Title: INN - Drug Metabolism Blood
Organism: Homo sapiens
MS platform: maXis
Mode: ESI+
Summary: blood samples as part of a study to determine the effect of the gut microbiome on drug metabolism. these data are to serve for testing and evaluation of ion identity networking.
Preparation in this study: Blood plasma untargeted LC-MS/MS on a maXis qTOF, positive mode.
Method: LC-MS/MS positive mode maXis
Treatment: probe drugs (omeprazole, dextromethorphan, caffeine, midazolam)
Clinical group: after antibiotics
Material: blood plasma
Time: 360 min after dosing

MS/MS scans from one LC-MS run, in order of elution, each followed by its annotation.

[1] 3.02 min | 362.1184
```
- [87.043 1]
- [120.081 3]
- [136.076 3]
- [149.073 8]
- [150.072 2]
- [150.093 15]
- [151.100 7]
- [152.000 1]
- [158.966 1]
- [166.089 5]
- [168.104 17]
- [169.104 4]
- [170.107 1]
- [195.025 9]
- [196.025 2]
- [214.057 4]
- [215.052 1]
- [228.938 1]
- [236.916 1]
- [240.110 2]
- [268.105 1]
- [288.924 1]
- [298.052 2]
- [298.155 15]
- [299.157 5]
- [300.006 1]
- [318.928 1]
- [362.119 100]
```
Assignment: [M+H]+ of C17H19N3O4S: Omeprazole sulfone, COc1ccc2nc(S(=O)(=O)Cc3ncc(C)c(OC)c3C)[nH]c2c1.
Peak formulas, by exact mass: m/z 87.043 C4H7O2+; m/z 120.081 C8H10N+; m/z 136.076 C8H10NO+; m/z 152.000 C3H6NO4S+; m/z 168.104 C9H14NO2+ loss of C8H6N2O2S; m/z 215.052 C13H11OS+ loss of C4H9N3O3; m/z 268.105 C15H14N3O2+ loss of C2H6O2S; m/z 298.052 C16H12NO3S+ loss of CH8N2O; m/z 298.155 C17H20N3O2+ loss of O2S; m/z 362.119 precursor
Ranked candidates for C17H19N3O4S [M+H]+: 0.93 Omeprazole sulfone, COc1ccc2nc(S(=O)(=O)Cc3ncc(C)c(OC)c3C)[nH]c2c1; 0.07 none of these

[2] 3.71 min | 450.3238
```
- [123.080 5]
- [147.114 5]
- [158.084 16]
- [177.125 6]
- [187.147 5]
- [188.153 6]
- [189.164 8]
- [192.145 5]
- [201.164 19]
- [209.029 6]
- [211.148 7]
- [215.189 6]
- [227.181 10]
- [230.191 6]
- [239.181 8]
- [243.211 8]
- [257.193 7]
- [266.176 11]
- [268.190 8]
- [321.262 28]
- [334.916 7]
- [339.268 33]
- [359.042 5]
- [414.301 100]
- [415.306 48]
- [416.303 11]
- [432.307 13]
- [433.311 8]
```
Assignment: C26H43NO5, [M+H]+: Glycoursodeoxycholic acid or an isomer (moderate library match). C1CC2(C)C(CC1O)CC(O)C1C2CCC2(C)C(C(C)CCC(=O)NCC(=O)O)CCC12.
Peak formulas, by exact mass: m/z 187.147 C14H19+; m/z 189.164 C14H21+; m/z 201.164 C15H21+; m/z 211.148 C16H19+; m/z 239.181 C18H23+; m/z 257.193 C18H25O+ loss of C8H19NO4; m/z 266.176 C15H24NO3+ loss of C11H20O2; m/z 321.262 C17H37O5+ loss of C9H7N; m/z 339.268 C24H35O+ loss of C2H9NO4; m/z 414.301 C26H40NO3+ loss of 2 H2O; m/z 432.307 C26H42NO4+ loss of H2O

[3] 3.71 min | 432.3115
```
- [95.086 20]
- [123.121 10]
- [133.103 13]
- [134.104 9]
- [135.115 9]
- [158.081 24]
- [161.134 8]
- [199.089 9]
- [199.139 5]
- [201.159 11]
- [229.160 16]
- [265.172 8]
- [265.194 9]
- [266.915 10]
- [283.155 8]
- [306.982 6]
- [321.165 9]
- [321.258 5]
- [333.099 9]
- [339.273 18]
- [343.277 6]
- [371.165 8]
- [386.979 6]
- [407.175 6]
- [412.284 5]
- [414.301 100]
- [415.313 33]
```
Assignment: Ion formula C26H42NO4+; adduct and structure open.
Peak formulas, by exact mass: m/z 95.086 C7H11+; m/z 158.081 C7H12NO3+; m/z 161.134 C12H17+; m/z 229.160 C16H21O+; m/z 321.258 C24H33+ loss of C2H9NO4; m/z 414.301 C26H40NO3+ loss of H2O

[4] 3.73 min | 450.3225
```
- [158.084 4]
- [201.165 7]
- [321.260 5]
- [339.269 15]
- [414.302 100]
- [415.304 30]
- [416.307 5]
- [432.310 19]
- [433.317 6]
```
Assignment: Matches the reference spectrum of Glycoursodeoxycholic acid. Formula C26H43NO5, ion [M+H]+, structure OC(=O)CNC(=O)CCC(C)C1CCC2C3C(O)CC4CC(O)CCC4(C)C3CCC12C. The isomer Glycohyodeoxycholic acid (CC(CCC(=O)NCC(=O)O)C1CCC2C3CC(O)C4CC(O)CCC4(C)C3CCC12C) fits about as well.
Peak formulas, by exact mass: m/z 201.165 C15H21+; m/z 321.260 C24H33+ loss of C2H11NO5; m/z 339.269 C24H35O+ loss of C2H9NO4; m/z 414.302 C26H40NO3+ loss of 2 H2O; m/z 432.310 C26H42NO4+ loss of H2O

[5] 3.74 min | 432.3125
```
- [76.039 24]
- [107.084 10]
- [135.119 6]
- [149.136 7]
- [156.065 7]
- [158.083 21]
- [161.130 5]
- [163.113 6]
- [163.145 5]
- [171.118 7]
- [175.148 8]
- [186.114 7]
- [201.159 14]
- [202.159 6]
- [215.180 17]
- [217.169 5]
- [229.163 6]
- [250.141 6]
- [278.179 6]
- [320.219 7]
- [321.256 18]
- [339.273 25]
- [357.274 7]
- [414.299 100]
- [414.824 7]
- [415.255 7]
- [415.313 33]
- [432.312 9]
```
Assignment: Ion formula C26H42NO4+; adduct and structure open.
Peak formulas, by exact mass: m/z 76.039 C2H6NO2+; m/z 107.084 C8H11+; m/z 135.119 C10H15+; m/z 156.065 C7H10NO3+; m/z 158.083 C7H12NO3+; m/z 163.113 C11H15O+; m/z 171.118 C13H15+; m/z 175.148 C13H19+; m/z 186.114 C9H16NO3+; m/z 202.159 C14H20N+; m/z 215.180 C16H23+; m/z 250.141 C14H20NO3+ loss of C12H22O; m/z 320.219 C19H30NO3+ loss of C7H12O; m/z 321.256 C24H33+ loss of C2H9NO4; m/z 414.299 C26H40NO3+ loss of H2O; m/z 432.312 precursor

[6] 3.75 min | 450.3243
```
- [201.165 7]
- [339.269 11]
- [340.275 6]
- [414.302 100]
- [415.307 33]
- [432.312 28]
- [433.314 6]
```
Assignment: C26H43NO5, [M+H]+: Glycoursodeoxycholic acid or an isomer (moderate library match). CC(CCC(=O)NCC(=O)O)C1CCC2C3C(O)CC4CC(O)CCC4(C)C3CCC12C Ambiguous: Glycohyodeoxycholic acid (CC(CCC(=O)NCC(=O)O)C1CCC2C3CC(O)C4CC(O)CCC4(C)C3CCC12C) fits too.
Peak formulas, by exact mass: m/z 201.165 C15H21+; m/z 339.269 C24H35O+ loss of C2H9NO4; m/z 414.302 C26H40NO3+ loss of 2 H2O; m/z 432.312 C26H42NO4+ loss of H2O

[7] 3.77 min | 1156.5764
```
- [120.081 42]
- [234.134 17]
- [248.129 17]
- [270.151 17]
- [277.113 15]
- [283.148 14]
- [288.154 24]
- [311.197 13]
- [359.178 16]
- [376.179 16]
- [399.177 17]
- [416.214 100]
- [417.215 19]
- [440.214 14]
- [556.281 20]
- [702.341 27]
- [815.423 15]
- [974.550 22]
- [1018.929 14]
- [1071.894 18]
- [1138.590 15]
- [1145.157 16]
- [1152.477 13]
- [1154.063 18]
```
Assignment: Unknown.

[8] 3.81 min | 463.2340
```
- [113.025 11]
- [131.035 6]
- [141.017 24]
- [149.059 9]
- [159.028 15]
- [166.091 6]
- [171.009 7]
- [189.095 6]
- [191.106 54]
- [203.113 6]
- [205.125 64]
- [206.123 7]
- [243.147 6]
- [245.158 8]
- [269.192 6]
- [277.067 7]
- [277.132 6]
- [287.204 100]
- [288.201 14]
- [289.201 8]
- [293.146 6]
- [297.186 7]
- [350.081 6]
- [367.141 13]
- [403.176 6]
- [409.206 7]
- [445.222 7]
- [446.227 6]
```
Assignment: Ion formula C25H35O8+; adduct and structure open.
Peak formulas, by exact mass: m/z 113.025 C5H5O3+; m/z 131.035 C5H7O4+; m/z 141.017 C6H5O4+; m/z 149.059 C9H9O2+; m/z 159.028 C6H7O5+; m/z 191.106 C12H15O2+; m/z 269.192 C19H25O+ loss of C6H10O7; m/z 287.204 C19H27O2+ loss of C6H8O6; m/z 289.201 C15H29O5+ loss of C10H6O3; m/z 297.186 C20H25O2+ loss of C5H10O6; m/z 367.141 C18H23O8+ loss of C7H12; m/z 403.176 C22H27O7+ loss of C3H8O; m/z 445.222 C25H33O7+ loss of H2O

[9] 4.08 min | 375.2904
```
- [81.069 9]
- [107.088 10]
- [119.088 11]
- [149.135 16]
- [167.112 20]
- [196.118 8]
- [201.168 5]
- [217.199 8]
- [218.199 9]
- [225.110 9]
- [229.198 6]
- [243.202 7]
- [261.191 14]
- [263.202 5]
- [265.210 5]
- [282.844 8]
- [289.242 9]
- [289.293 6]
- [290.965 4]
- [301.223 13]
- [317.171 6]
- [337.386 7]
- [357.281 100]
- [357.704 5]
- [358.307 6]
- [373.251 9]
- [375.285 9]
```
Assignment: Ion formula C24H39O3+; adduct and structure open. Likely class: Steroids and steroid derivatives.
Peak formulas, by exact mass: m/z 81.069 C6H9+; m/z 229.198 C17H25+ loss of C7H14O3; m/z 263.202 C17H27O2+ loss of C7H12O; m/z 357.281 C24H37O2+ loss of H2O; m/z 375.285 precursor

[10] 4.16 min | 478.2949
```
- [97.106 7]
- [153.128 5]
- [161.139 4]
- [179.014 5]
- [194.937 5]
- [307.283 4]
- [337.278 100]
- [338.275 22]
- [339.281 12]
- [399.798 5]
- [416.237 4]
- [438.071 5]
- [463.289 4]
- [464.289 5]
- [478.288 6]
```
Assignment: lysophosphatidylethanolamine; LPE 18:2; C23H44NO7P; [M+H]+.
Peak formulas, by exact mass: m/z 153.128 C10H17O+; m/z 478.288 precursor

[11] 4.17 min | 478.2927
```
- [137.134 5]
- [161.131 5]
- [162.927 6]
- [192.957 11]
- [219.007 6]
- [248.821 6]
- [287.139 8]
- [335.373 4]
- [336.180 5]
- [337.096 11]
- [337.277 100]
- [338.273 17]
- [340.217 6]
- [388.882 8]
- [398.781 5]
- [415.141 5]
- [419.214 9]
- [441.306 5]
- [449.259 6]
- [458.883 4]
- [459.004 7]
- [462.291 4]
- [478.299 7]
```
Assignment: lysophosphatidylethanolamine; LPE 18:2; C23H44NO7P; [M+H]+.
Peak formulas, by exact mass: m/z 137.134 C10H17+; m/z 161.131 C12H17+; m/z 287.139 C14H24O4P+ loss of C9H21NO3; m/z 337.277 C21H37O3+ loss of C2H8NO4P

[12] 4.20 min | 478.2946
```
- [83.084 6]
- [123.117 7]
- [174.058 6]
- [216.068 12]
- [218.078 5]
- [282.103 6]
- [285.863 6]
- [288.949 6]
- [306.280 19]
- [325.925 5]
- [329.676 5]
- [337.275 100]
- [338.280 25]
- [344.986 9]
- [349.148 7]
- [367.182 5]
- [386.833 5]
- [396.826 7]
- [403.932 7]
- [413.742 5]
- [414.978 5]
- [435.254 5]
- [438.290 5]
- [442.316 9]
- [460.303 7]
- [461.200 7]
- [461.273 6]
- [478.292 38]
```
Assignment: Lipid: LPE 18:2 (C23H44NO7P, [M+H]+).
Peak formulas, by exact mass: m/z 83.084 C6H11+; m/z 123.117 C9H15+; m/z 216.068 C12H10NO3+; m/z 218.078 C5H17NO6P+; m/z 306.280 C20H36NO+ loss of C3H9O6P; m/z 337.275 C21H37O3+ loss of C2H8NO4P; m/z 435.254 C21H40O7P+ loss of C2H5N; m/z 478.292 precursor

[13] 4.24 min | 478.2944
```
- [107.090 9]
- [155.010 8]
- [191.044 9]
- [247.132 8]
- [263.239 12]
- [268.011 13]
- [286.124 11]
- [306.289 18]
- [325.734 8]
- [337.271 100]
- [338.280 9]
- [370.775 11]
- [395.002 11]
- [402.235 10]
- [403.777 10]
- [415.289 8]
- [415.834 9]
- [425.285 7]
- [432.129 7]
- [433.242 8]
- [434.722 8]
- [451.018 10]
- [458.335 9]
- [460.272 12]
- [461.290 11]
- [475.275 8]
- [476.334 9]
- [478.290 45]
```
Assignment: Level 3: LPE 18:2 | C23H44NO7P | [M+H]+. The chain is known only by its carbons and double bonds.
Peak formulas, by exact mass: m/z 155.010 C3H8O5P+; m/z 247.132 C15H19O3+; m/z 263.239 C18H31O+; m/z 337.271 C21H37O3+ loss of C2H8NO4P; m/z 338.280 C17H41NO3P+ loss of C6H4O4; m/z 478.290 precursor

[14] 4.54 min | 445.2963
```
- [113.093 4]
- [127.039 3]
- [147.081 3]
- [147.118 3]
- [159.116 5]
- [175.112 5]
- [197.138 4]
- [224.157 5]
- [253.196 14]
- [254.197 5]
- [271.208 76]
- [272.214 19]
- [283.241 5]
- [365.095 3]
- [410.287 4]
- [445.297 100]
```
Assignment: Ion C27H41O5+, likely [M+H]+ of C27H40O5; structure open.
Peak formulas, by exact mass: m/z 127.039 C6H7O3+; m/z 147.081 C10H11O+; m/z 147.118 C11H15+; m/z 159.116 C12H15+; m/z 175.112 C12H15O+; m/z 253.196 C19H25+ loss of C8H16O5; m/z 271.208 C19H27O+ loss of C8H14O4; m/z 283.241 C21H31+ loss of C6H10O5; m/z 445.297 precursor

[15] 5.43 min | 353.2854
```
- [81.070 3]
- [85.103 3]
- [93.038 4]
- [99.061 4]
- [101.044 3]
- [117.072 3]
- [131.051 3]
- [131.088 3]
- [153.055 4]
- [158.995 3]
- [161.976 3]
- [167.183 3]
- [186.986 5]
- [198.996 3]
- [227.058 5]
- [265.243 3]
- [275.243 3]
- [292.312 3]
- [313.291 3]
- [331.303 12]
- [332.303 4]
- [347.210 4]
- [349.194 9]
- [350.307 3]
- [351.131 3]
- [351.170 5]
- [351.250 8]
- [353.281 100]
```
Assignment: Unknown.

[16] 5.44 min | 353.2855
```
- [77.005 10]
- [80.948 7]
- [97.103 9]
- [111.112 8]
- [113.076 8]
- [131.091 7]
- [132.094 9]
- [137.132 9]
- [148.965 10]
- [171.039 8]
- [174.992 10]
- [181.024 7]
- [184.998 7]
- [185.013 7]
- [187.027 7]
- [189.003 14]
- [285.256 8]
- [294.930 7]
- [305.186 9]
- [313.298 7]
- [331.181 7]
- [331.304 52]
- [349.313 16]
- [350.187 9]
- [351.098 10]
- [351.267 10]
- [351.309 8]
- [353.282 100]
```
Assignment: Unknown.

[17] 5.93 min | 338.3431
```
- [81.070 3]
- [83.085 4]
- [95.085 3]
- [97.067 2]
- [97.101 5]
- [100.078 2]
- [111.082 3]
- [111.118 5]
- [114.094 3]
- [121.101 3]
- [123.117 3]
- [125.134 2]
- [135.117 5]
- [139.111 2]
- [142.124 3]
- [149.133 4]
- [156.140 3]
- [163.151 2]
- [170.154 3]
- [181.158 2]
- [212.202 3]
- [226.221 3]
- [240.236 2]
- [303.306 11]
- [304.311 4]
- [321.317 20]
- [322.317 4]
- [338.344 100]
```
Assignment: Ion C22H44NO+, likely [M+H]+ of C22H43NO; structure open.
Peak formulas, by exact mass: m/z 81.070 C6H9+; m/z 83.085 C6H11+; m/z 95.085 C7H11+; m/z 97.101 C7H13+; m/z 111.082 C7H11O+; m/z 111.118 C8H15+; m/z 121.101 C9H13+; m/z 123.117 C9H15+; m/z 125.134 C9H17+; m/z 135.117 C10H15+; m/z 139.111 C9H15O+ loss of C13H29N; m/z 142.124 C8H16NO+ loss of C14H28; m/z 149.133 C11H17+ loss of C11H27NO; m/z 156.140 C9H18NO+ loss of C13H26; m/z 170.154 C10H20NO+ loss of C12H24; m/z 181.158 C12H21O+ loss of C10H23N; m/z 212.202 C13H26NO+ loss of C9H18; m/z 303.306 C22H39+ loss of H2O + NH3; m/z 321.317 C22H41O+ loss of NH3; m/z 338.344 precursor

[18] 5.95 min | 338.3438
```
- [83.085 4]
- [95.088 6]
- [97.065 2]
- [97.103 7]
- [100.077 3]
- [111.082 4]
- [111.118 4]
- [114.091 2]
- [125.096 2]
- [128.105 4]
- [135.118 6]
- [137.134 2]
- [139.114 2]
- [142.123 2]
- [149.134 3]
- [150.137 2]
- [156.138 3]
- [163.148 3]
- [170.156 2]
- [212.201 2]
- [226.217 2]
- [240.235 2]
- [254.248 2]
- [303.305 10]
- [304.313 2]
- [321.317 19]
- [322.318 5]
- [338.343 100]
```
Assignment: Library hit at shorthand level: FA 22:1 amide | C22H43NO | [M+H]+.
Peak formulas, by exact mass: m/z 83.085 C6H11+; m/z 97.065 C6H9O+; m/z 97.103 C7H13+; m/z 100.077 C5H10NO+; m/z 111.082 C7H11O+; m/z 111.118 C8H15+; m/z 114.091 C6H12NO+; m/z 125.096 C8H13O+; m/z 128.105 C7H14NO+; m/z 135.118 C10H15+; m/z 137.134 C10H17+; m/z 142.123 C8H16NO+ loss of C14H28; m/z 149.134 C11H17+ loss of C11H27NO; m/z 156.138 C9H18NO+ loss of C13H26; m/z 163.148 C12H19+ loss of C10H25NO; m/z 170.156 C10H20NO+ loss of C12H24; m/z 212.201 C13H26NO+ loss of C9H18; m/z 226.217 C14H28NO+ loss of C8H16; m/z 240.235 C15H30NO+ loss of C7H14; m/z 254.248 C16H32NO+ loss of C6H12; m/z 303.305 C22H39+ loss of H2O + NH3; m/z 321.317 C22H41O+ loss of NH3; m/z 338.343 precursor
